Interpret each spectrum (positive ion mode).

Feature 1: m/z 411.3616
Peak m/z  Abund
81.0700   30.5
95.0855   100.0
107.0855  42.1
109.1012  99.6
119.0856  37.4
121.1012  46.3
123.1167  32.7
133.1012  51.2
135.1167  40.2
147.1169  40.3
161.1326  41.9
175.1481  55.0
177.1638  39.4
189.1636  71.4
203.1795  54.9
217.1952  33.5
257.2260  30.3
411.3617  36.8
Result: Ion formula C29H47O+; adduct and structure open. Likely class: Prenol lipids. RT 476 s.
Fragment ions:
- 81.0700: C6H9+
- 95.0855: C7H11+
- 107.0855: C8H11+
- 109.1012: C8H13+
- 119.0856: C9H11+
- 121.1012: C9H13+
- 123.1167: C9H15+
- 133.1012: C10H13+
- 135.1167: C10H15+
- 147.1169: C11H15+
- 161.1326: C12H17+
- 175.1481: C13H19+
- 177.1638: C13H21+
- 189.1636: C14H21+
- 203.1795: C15H23+
- 217.1952: C16H25+ loss of C13H22O
- 257.2260: C19H29+ loss of C10H18O
- 411.3617: C29H47O+ precursor

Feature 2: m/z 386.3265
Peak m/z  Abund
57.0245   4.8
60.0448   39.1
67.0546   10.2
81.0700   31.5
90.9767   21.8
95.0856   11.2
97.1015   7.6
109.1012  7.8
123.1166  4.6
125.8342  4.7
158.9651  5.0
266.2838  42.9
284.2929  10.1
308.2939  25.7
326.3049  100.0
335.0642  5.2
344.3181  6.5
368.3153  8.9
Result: Ion formula C22H44NO4+; adduct and structure open. Likely class: Carboxylic acids and derivatives. RT 456 s.
Fragment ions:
- 60.0448: C2H6NO+
- 67.0546: C5H7+
- 81.0700: C6H9+
- 95.0856: C7H11+
- 97.1015: C7H13+
- 109.1012: C8H13+
- 123.1166: C9H15+
- 266.2838: C18H36N+ loss of C4H8O4
- 308.2939: C20H38NO+ loss of C2H6O3
- 326.3049: C20H40NO2+ loss of C2H4O2
- 368.3153: C22H42NO3+ loss of H2O

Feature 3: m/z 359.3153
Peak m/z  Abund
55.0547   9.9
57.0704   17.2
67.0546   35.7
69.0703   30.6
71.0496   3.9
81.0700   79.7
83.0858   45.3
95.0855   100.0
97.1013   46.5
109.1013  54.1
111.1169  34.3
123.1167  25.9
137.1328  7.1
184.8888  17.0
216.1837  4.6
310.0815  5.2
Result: C21H43O4+; most likely C21H42O4 as [M+H]+. No structure assigned. Likely class: Fatty Acyls. RT 483 s.
Fragment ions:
- 55.0547: C4H7+
- 57.0704: C4H9+
- 67.0546: C5H7+
- 69.0703: C5H9+
- 81.0700: C6H9+
- 83.0858: C6H11+
- 95.0855: C7H11+
- 97.1013: C7H13+
- 109.1013: C8H13+
- 111.1169: C8H15+
- 123.1167: C9H15+
- 137.1328: C10H17+

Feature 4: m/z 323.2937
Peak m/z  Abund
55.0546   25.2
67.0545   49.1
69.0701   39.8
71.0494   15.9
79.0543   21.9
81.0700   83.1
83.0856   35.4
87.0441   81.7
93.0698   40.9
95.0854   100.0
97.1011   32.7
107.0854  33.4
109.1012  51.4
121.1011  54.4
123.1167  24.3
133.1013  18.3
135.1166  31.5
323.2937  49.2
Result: Ion formula C21H39O2+; adduct and structure open. Likely class: Fatty Acyls. RT 457 s.
Fragment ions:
- 55.0546: C4H7+
- 67.0545: C5H7+
- 69.0701: C5H9+
- 71.0494: C4H7O+
- 79.0543: C6H7+
- 81.0700: C6H9+
- 83.0856: C6H11+
- 87.0441: C4H7O2+
- 93.0698: C7H9+
- 95.0854: C7H11+
- 97.1011: C7H13+
- 107.0854: C8H11+
- 109.1012: C8H13+
- 121.1011: C9H13+
- 123.1167: C9H15+
- 133.1013: C10H13+ loss of C11H26O2
- 135.1166: C10H15+ loss of C11H24O2
- 323.2937: C21H39O2+ precursor

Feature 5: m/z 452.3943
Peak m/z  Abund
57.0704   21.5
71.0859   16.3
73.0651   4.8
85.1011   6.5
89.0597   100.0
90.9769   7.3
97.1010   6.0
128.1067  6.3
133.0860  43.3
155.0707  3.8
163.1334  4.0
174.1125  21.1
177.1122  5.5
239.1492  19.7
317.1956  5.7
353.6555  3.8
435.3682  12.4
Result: Ion formula C24H54NO6+; adduct and structure open. Likely class: Organooxygen compounds. RT 466 s.
Fragment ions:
- 57.0704: C4H9+
- 71.0859: C5H11+
- 73.0651: C4H9O+
- 85.1011: C6H13+
- 97.1010: C7H13+
- 174.1125: C8H16NO3+
- 239.1492: C10H23O6+
- 435.3682: C24H51O6+ loss of NH3

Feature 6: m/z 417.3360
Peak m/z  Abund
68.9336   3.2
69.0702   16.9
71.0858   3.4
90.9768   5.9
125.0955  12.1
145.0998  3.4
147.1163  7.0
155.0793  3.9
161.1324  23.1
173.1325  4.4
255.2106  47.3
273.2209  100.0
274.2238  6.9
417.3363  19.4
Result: Putatively Tigogenin (C27H44O3, [M+H]+): C1CC2C(CCC3(C)C2CC2OC4(CCC(C)CO4)C(C)C23)C2(C)CCC(O)CC12. Compound class: Lipids and lipid-like molecules / Prenol lipids. RT 504 s.
Fragment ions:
- 69.0702: C5H9+
- 125.0955: C8H13O+
- 147.1163: C11H15+
- 161.1324: C12H17+
- 173.1325: C13H17+
- 255.2106: C19H27+ loss of C8H18O3
- 273.2209: C19H29O+ loss of C8H16O2
- 417.3363: C27H45O3+ precursor

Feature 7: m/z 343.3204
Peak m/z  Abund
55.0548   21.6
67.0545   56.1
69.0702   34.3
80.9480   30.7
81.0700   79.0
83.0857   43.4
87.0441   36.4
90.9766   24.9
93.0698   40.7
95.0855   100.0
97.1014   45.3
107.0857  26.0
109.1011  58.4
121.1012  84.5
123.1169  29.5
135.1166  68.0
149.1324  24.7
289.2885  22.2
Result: C21H43O3+; most likely C21H42O3 as [M+H]+. No structure assigned. Likely class: Fatty Acyls. RT 454 s.
Fragment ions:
- 55.0548: C4H7+
- 67.0545: C5H7+
- 69.0702: C5H9+
- 81.0700: C6H9+
- 83.0857: C6H11+
- 87.0441: C4H7O2+
- 93.0698: C7H9+
- 95.0855: C7H11+
- 97.1014: C7H13+
- 107.0857: C8H11+
- 109.1011: C8H13+
- 121.1012: C9H13+
- 123.1169: C9H15+
- 135.1166: C10H15+
- 149.1324: C11H17+ loss of C10H26O3
- 289.2885: C21H37+ loss of 3 H2O

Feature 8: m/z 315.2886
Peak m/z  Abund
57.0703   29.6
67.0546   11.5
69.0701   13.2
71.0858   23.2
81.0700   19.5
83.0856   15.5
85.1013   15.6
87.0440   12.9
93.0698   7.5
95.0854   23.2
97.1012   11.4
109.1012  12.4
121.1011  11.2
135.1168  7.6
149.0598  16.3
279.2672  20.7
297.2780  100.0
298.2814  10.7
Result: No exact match. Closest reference: MG 18:0 ([M+H]+ 359.3156), shifted by -44.0262 (-C2H4O). Ion C19H39O3+, neutral C19H38O3. Treat the relationship as a lead only. RT 453 s.
Fragment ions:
- 57.0703: C4H9+
- 67.0546: C5H7+
- 69.0701: C5H9+
- 71.0858: C5H11+
- 81.0700: C6H9+
- 83.0856: C6H11+
- 85.1013: C6H13+
- 95.0854: C7H11+
- 97.1012: C7H13+
- 109.1012: C8H13+
- 121.1011: C9H13+ loss of C10H26O3
- 135.1168: C10H15+ loss of C9H24O3
- 297.2780: C19H37O2+ loss of H2O

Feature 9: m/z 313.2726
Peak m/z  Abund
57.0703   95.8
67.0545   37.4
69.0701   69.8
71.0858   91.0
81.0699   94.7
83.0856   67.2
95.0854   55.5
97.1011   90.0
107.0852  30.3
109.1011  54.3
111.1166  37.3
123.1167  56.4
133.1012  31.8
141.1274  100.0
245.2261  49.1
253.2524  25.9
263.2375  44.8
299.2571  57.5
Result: C19H37O3+; most likely C19H36O3 as [M+H]+. No structure assigned. Likely class: Fatty Acyls. RT 479 s.
Structure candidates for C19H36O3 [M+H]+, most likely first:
- Methyl 10-oxooctadecanoate, CCCCCCCCC(=O)CCCCCCCCC(=O)OC (27%)
- other (73%)
Fragment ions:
- 57.0703: C4H9+
- 67.0545: C5H7+
- 69.0701: C5H9+
- 71.0858: C5H11+
- 81.0699: C6H9+
- 83.0856: C6H11+
- 95.0854: C7H11+
- 97.1011: C7H13+
- 107.0852: C8H11+
- 109.1011: C8H13+
- 111.1166: C8H15+
- 123.1167: C9H15+ loss of C10H22O3
- 133.1012: C10H13+ loss of C9H24O3
- 141.1274: C9H17O+ loss of C10H20O2
- 245.2261: C18H29+ loss of CH8O3
- 253.2524: C17H33O+ loss of C2H4O2
- 263.2375: C18H31O+ loss of CH6O2
- 299.2571: C18H35O3+ loss of CH2

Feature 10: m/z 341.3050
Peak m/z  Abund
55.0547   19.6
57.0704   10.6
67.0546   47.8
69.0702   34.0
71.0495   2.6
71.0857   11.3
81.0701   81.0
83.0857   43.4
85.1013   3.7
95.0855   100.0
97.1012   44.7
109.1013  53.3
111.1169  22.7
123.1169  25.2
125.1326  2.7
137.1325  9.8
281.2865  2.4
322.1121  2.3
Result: Ion formula C21H41O3+; adduct and structure open. RT 482 s.
Fragment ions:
- 55.0547: C4H7+
- 57.0704: C4H9+
- 67.0546: C5H7+
- 69.0702: C5H9+
- 71.0857: C5H11+
- 81.0701: C6H9+
- 83.0857: C6H11+
- 95.0855: C7H11+
- 97.1012: C7H13+
- 109.1013: C8H13+
- 111.1169: C8H15+
- 123.1169: C9H15+
- 137.1325: C10H17+

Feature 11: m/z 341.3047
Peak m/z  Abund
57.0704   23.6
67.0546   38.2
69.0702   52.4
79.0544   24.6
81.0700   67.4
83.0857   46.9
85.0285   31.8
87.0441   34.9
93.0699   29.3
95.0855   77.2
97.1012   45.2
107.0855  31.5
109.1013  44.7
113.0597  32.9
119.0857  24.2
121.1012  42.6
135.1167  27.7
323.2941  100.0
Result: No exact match. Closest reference: FA 22:1 ([M+H]+ 339.3258), shifted by +1.9793 (+O -CH2). Likely C21H40O3, observed as [M+H]+. The formula is firmer than the structure. RT 460 s.
Fragment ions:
- 57.0704: C4H9+
- 67.0546: C5H7+
- 69.0702: C5H9+
- 79.0544: C6H7+
- 81.0700: C6H9+
- 83.0857: C6H11+
- 85.0285: C4H5O2+
- 87.0441: C4H7O2+
- 93.0699: C7H9+
- 95.0855: C7H11+
- 97.1012: C7H13+
- 107.0855: C8H11+
- 109.1013: C8H13+
- 113.0597: C6H9O2+
- 121.1012: C9H13+
- 135.1167: C10H15+
- 323.2941: C21H39O2+ loss of H2O

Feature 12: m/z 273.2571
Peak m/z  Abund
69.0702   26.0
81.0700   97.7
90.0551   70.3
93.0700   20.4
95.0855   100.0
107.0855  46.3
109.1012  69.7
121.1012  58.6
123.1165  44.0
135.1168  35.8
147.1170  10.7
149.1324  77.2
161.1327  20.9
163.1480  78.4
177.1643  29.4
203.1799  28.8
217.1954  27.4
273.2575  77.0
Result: Ion formula C20H33+; adduct and structure open. RT 481 s.
Fragment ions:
- 69.0702: C5H9+
- 81.0700: C6H9+ loss of C14H24
- 93.0700: C7H9+ loss of C13H24
- 95.0855: C7H11+ loss of C13H22
- 107.0855: C8H11+ loss of C12H22
- 109.1012: C8H13+ loss of C12H20
- 121.1012: C9H13+ loss of C11H20
- 123.1165: C9H15+ loss of C11H18
- 135.1168: C10H15+ loss of C10H18
- 147.1170: C11H15+ loss of C9H18
- 149.1324: C11H17+ loss of C9H16
- 161.1327: C12H17+ loss of C8H16
- 163.1480: C12H19+ loss of C8H14
- 177.1643: C13H21+ loss of C7H12
- 203.1799: C15H23+ loss of C5H10
- 217.1954: C16H25+ loss of C4H8
- 273.2575: C20H33+ precursor

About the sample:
Source: Homo sapiens
Mass spectrometer: Q Exactive
Preparation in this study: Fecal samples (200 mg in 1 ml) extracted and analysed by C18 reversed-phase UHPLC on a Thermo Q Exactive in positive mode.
Run details: treatment: stored dry (no buffer); method: C18 RP UHPLC positive, Q Exactive; material: stool
Dataset: Neurogerm Core buffer-stored samples.
